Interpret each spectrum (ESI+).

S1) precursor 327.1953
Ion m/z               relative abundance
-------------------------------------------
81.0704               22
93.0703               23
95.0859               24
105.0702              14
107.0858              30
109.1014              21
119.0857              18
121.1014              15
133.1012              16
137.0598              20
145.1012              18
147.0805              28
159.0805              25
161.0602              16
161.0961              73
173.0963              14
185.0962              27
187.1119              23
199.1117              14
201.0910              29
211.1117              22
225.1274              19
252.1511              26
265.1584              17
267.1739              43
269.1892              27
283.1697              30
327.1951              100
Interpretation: Composition C21H27O3+; not identified further. May be an in-source fragment. It comes off at 8.9 min.

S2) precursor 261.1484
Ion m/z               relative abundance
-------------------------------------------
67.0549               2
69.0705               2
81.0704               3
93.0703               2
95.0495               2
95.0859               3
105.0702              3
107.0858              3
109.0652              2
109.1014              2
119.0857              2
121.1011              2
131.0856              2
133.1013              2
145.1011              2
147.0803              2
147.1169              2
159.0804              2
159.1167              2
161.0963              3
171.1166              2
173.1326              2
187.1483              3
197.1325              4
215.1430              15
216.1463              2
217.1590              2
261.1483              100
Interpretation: Level 3: related to the [M+H-H2O]+ ion of a known compound, C=CC(C)(O)CCC=C(C)C1CC=C(C)C(=O)O1, with +CO (+27.9949 Da). That gives C16H21O3+. The link is tentative. It comes off at 8.9 min.

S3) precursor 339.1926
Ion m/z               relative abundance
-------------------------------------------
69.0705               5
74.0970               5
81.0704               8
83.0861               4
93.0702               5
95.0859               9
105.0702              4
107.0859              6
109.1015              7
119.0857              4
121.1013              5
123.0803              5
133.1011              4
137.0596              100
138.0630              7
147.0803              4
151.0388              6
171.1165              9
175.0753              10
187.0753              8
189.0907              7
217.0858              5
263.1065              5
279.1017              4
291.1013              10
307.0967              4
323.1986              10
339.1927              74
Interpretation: C20H28NaO3+; most likely C20H28O3 as [M+Na]+. No structure assigned. It comes off at 8.9 min.
Chance of each structure for C20H28O3 [M+Na]+: CC(C)c1ccc2c(c1)C(O)CC1C(C)(C(=O)O)CCCC21C 0.07; Pisiferic acid, CC(C)c1cc2c(cc1O)C1(C(=O)O)CCCC(C)(C)C1CC2 0.04; something else 0.89

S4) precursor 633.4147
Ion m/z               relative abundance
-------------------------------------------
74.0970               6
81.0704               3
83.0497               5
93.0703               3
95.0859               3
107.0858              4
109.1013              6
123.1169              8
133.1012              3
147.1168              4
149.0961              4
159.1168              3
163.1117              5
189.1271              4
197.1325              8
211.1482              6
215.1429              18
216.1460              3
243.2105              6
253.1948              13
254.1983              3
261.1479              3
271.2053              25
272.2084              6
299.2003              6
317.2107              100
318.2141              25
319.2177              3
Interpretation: Composition C40H57O6+; not identified further. Likely class: Prenol lipids. It comes off at 9.0 min.

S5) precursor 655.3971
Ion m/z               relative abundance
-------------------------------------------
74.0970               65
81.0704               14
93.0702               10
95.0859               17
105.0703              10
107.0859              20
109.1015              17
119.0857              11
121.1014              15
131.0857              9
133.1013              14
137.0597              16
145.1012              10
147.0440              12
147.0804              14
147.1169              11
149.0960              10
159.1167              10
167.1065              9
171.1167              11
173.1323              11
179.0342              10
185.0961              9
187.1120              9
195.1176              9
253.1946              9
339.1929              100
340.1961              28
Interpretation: Composition C40H56NaO6+; not identified further. Another ion of the same compound would help confirm this. It comes off at 9.0 min.

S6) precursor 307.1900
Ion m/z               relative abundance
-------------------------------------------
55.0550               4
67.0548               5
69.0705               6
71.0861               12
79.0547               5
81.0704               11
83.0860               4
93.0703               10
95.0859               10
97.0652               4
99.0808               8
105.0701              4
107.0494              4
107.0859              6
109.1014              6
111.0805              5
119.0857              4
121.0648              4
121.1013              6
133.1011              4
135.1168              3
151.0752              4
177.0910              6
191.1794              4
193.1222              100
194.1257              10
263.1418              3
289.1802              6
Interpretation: Composition C18H27O4+; not identified further. It comes off at 9.0 min.

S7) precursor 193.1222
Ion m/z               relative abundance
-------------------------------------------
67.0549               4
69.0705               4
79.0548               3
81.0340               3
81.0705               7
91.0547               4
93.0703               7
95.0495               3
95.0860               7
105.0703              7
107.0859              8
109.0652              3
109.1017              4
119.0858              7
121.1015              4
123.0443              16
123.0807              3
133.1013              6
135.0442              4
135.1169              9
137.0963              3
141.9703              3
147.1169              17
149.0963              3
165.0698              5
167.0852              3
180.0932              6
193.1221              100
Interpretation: Composition C12H17O2+; not identified further. Possibly an in-source product of S6. It comes off at 9.0 min.

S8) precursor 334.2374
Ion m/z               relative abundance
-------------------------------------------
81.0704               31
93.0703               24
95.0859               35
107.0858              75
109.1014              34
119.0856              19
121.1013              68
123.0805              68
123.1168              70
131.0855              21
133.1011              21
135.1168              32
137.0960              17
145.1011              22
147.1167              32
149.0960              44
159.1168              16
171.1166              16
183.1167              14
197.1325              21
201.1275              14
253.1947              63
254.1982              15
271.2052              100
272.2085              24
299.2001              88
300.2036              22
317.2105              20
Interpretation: Composition C20H32NO3+; not identified further. It comes off at 9.0 min.

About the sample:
Source given for the study: environmental samples
Acquired on: Q Exactive HF
Preparation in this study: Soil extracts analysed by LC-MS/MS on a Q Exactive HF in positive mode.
Method: positive mode LC-MS/MS, Q Exactive HF
Material: forest soil
Setting: forest
Dataset: Tuebingen Forest Soil Meta-Metabolome
